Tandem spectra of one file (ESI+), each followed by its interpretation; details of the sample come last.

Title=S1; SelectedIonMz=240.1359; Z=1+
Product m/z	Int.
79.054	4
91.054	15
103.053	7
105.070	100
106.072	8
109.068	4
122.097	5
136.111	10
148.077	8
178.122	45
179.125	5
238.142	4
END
C16H18NO+; most likely C16H17NO as [M+H]+. No structure assigned. (p = 0.97). Observed at 5.0 min.
Fragment ions: 91.054 = C7H7+; 103.053 = C8H7+; 105.070 = C8H9+; 122.097 = C8H12N+; 136.111 = C9H14N+
Chance of each structure for C16H17NO [M+H]+: 2-phenyl-N-(2-phenylethyl)acetamide, O=C(Cc1ccccc1)NCCc1ccccc1, p=0.22; something else, p=0.78

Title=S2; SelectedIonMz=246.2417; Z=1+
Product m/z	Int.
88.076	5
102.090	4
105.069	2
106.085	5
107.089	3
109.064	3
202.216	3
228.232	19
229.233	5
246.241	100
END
The ion is C14H32NO2+. (p = 1.00). Observed at 4.6 min.
Fragment ions: 202.216 = C12H28NO+ loss of C2H4O; 228.232 = C14H30NO+ loss of H2O; 246.241 = C14H32NO2+ (precursor)

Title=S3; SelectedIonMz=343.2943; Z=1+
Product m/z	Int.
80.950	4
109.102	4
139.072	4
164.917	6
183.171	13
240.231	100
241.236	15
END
The ion is C19H39N2O3+. Class: Carboxylic acids and derivatives. (p = 1.00). Observed at 5.2 min.
Fragment ions: 240.231 = C15H30NO+

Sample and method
Source given for the study: fish gut microbiome
Instrument: maXis
Study design: Gut microbiome cultures from fish were grown with seaweed and sampled at different times. The design compares early and late time points within experiments E3, E5 and E6, with extraction and resuspension blanks and a standard mix.
Material: gut microbiome culture with seaweed
Method: maXis LC-MS/MS
Study: Seaweed Digestion Cultures
Repository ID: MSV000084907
